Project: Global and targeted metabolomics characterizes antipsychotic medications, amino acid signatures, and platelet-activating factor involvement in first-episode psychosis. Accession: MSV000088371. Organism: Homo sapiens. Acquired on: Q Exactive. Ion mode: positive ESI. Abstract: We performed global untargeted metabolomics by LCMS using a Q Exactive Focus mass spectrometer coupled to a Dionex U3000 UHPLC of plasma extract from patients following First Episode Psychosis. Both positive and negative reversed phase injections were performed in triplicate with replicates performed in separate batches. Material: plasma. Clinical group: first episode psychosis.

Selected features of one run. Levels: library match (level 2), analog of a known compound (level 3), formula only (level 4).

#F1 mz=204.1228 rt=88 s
• 57.0337: 4.2 C3H5O+
• 58.0653: 4.4 C3H8N+
• 60.0810: 21.8 C3H10N+
• 85.0283: 100.0 C4H5O2+
• 86.0316: 4.3
• 97.0075: 4.7
• 133.0075: 9.7
• 145.0493: 10.4 C6H9O4+ (loss of C3H9N)
• 151.0181: 6.8
• 204.1228: 31.1 C9H18NO4+ precursor
Assignment: Ion formula C9H18NO4+; adduct and structure open. Estimated probability 1.00.

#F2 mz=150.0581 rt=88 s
• 56.0497: 100.0 C3H6N+ (loss of C2H6O2S)
• 56.9651: 4.1
• 61.0108: 83.1 C2H5S+ (loss of C3H7NO2)
• 74.0237: 4.6 C2H4NO2+ (loss of C3H8S)
• 102.0548: 13.2 C4H8NO2+ (loss of CH4S)
• 104.0527: 48.3 C4H10NS+ (loss of CH2O2)
• 133.0317: 26.4 C5H9O2S+ (loss of NH3)
• 150.0581: 5.1 C5H12NO2S+ precursor
Assignment: [M+H]+, C5H11NO2S, CSCCC(N)C(=O)O, Methionine [level 2] Isomers are not excluded.

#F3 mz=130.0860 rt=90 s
• 56.0498: 29.4 C3H6N+ (loss of C3H6O2)
• 56.9650: 7.1
• 84.0443: 100.0 C4H6NO+ (loss of C2H6O)
• 84.0808: 17.4 C5H10N+ (loss of CH2O2)
• 85.0476: 5.2
Assignment: Ion formula C6H12NO2+; adduct and structure open. Estimated probability 1.00.

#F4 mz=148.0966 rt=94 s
• 50.0155: 4.7
• 56.0498: 5.6 C3H6N+ (loss of C3H8O3)
• 56.9651: 22.3
• 65.0388: 4.5 C5H5+ (loss of CH9NO3)
• 74.0059: 25.1
• 74.0236: 100.0 C2H4NO2+ (loss of C4H10O)
• 84.0444: 24.3 C4H6NO+ (loss of C2H8O2)
• 84.0807: 23.3 C5H10N+ (loss of CH2O2 + H2O)
• 91.0541: 6.7
• 91.9249: 4.3
• 97.0078: 17.5
• 102.0010: 4.3
• 120.0111: 5.3
• 130.0499: 7.4
Assignment: Ion formula C6H14NO3+; adduct and structure open. Estimated probability 1.00.

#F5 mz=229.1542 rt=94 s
• 56.9651: 6.1
• 58.0654: 25.5 C3H8N+
• 60.0812: 8.3 C3H10N+
• 68.0499: 4.2 C4H6N+
• 70.0652: 94.9 C4H8N+
• 95.0491: 7.5 C6H7O+
• 104.8992: 4.2
• 142.0861: 18.5 C7H12NO2+ (loss of C4H9NO)
• 229.1548: 100.0 C11H21N2O3+ precursor
Assignment: Ion formula C11H21N2O3+; adduct and structure open. Estimated probability 1.00.
Ranked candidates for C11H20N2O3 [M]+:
- Tmap, CC(C(=O)N1CCCC1C(=O)[O-])[N+](C)(C)C, p=0.30
- not listed, p=0.70
